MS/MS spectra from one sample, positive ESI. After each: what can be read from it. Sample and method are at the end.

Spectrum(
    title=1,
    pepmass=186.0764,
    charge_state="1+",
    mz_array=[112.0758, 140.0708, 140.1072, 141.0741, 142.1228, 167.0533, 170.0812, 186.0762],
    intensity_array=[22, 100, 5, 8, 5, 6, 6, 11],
    assignment=["C6H10NO+ loss of C2H2O3", "C7H10NO2+ loss of CH2O2", "", "", "", "", "", "C8H12NO4+ precursor"]
)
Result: Composition C8H12NO4+; not identified further. Confidence 1.00. RT 24 s.
Candidates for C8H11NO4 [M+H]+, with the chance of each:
  1-(2-oxopropanoyl)pyrrolidine-2-carboxylic acid, CC(=O)C(=O)N1CCCC1C(=O)O, p=23%
  none of these, p=77%

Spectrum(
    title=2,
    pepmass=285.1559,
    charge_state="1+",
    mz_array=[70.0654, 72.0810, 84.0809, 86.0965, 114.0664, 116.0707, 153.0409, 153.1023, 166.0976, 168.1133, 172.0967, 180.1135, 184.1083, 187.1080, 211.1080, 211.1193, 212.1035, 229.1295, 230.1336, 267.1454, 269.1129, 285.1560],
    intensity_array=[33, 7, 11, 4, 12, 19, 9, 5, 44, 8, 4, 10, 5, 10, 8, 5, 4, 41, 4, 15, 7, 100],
    assignment=["C4H8N+", "C4H10N+", "C5H10N+", "C5H12N+ loss of C7H9N3O4", "C4H8N3O+ loss of C8H13NO3", "C5H10NO2+ loss of C7H11N3O2", "C5H5N4O2+ loss of C7H16O2", "C8H13N2O+ loss of C4H8N2O3", "C8H12N3O+ loss of C4H9NO3", "C8H14N3O+ loss of C4H7NO3", "C8H14NO3+ loss of C4H7N3O", "C9H14N3O+ loss of C3H7NO3", "C8H14N3O2+ loss of C4H7NO2", "C8H15N2O3+ loss of C4H6N2O", "C10H15N2O3+ loss of C2H6N2O", "C9H15N4O2+ loss of C3H6O2", "C9H14N3O3+ loss of C3H7NO", "C9H17N4O3+ loss of C3H4O", "", "C12H19N4O3+ loss of H2O", "", "C12H21N4O4+ precursor"]
)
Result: Ion C12H21N4O4+, likely [M+H]+ of C12H20N4O4; structure open. Class: Carboxylic acids and derivatives. Confidence 0.95. RT 25 s.
Candidates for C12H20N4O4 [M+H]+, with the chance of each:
  CCC(=O)NC(CCCN=C1NC(=O)C(C)N1)C(=O)O (in silico), p=19%
  none of these, p=81%

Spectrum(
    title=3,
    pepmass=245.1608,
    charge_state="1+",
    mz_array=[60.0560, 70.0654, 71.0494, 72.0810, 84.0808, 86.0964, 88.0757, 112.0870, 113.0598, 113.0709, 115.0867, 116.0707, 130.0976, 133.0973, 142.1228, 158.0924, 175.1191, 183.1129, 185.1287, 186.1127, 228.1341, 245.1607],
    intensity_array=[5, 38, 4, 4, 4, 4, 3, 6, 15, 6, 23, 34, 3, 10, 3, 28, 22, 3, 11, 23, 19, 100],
    assignment=["", "C4H8N+ loss of C6H13N3O3", "C4H7O+ (*C(=O)CCC)", "C4H10N+ loss of C6H11N3O3", "", "", "C4H10NO+ (*NC(=O)CCC)", "C5H10N3+ loss of C5H11NO3", "", "C5H9N2O+ loss of C5H12N2O2", "C5H11N2O+ loss of C5H10N2O2", "C5H10NO2+ loss of C5H11N3O", "C5H12N3O+ loss of C5H9NO2", "C5H13N2O2+ loss of C5H8N2O", "C8H16NO+ loss of C2H5N3O2", "C6H12N3O2+ (*C(CCCN=C(N)N)C(=O)O)", "C6H15N4O2+ (*NC(CCCN=C(N)N)C(=O)O)", "", "C9H17N2O2+ loss of CH4N2O", "C9H16NO3+ (*CCCC(NC(=O)CCC)C(=O)O)", "C10H18N3O3+ loss of NH3", "C10H21N4O3+ precursor"]
)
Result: Putatively C4:0 N-Acyl Arginine (C10H20N4O3, [M+H]+): CCCC(=O)NC(CCCN=C(N)N)C(=O)O. RT 26 s.

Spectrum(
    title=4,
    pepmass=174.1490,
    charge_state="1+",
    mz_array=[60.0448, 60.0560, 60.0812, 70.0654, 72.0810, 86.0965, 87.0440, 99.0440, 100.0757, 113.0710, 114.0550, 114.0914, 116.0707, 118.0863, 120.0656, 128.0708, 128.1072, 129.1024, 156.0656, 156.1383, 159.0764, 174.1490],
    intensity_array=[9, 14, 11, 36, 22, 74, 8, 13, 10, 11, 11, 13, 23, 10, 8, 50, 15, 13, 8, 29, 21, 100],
    assignment=["C2H6NO+ loss of C7H14O", "", "C3H10N+ loss of C6H10O2", "C4H8N+ loss of C5H12O2", "C4H10N+ loss of C5H10O2", "C5H12N+ loss of C4H8O2", "C4H7O2+ loss of C5H13N", "", "C5H10NO+ loss of C4H10O", "", "", "C6H12NO+ loss of C3H8O", "C5H10NO2+ loss of C4H10", "C5H12NO2+ loss of C4H8", "", "", "C7H14NO+ loss of C2H6O", "", "", "C9H18NO+ loss of H2O", "", "C9H20NO2+ precursor"]
)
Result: Composition C9H20NO2+; not identified further. Confidence 0.95. RT 27 s.

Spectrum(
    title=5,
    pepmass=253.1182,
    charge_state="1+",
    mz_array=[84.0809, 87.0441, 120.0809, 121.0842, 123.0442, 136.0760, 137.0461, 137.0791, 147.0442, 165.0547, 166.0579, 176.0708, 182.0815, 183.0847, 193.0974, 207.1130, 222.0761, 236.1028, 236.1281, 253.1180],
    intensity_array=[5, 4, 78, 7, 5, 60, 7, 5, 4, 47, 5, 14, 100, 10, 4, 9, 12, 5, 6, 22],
    assignment=["C5H10N+ loss of C7H7NO4", "C4H7O2+ loss of C8H10N2O2", "C8H10N+ loss of C4H7NO4", "", "C7H7O2+ loss of C5H10N2O2", "C8H10NO+ loss of C4H7NO3", "", "", "C9H7O2+ loss of C3H10N2O2", "C9H9O3+ loss of C3H8N2O", "", "C10H10NO2+ loss of C2H7NO2", "C9H12NO3+ loss of C3H5NO", "", "C10H13N2O2+ loss of C2H4O2", "C11H15N2O2+ loss of CH2O2", "C11H12NO4+ loss of CH5N", "", "", "C12H17N2O4+ precursor"]
)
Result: Ion C12H17N2O4+, likely [M+H]+ of C12H16N2O4; structure open. Class: Carboxylic acids and derivatives. Confidence 0.99. RT 27 s.
Candidates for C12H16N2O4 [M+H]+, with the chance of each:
  CC(N)C(=O)NC(Cc1ccc(O)cc1)C(=O)O, p=43%
  CNCC(=O)NC(Cc1ccc(O)cc1)C(=O)O, p=8%
  H-Beta-Ala-Tyr-OH, NCCC(=O)NC(Cc1ccc(O)cc1)C(=O)O, p=5%
  none of these, p=44%

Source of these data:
Organism or sample type: Homo sapiens
MS platform: Q Exactive
Study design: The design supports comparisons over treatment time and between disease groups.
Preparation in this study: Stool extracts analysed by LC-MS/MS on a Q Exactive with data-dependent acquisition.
Clinical group: Crohn's disease
Material: feces
Time: week 2
Study: Untargeted Metabolomics Samples UCSD
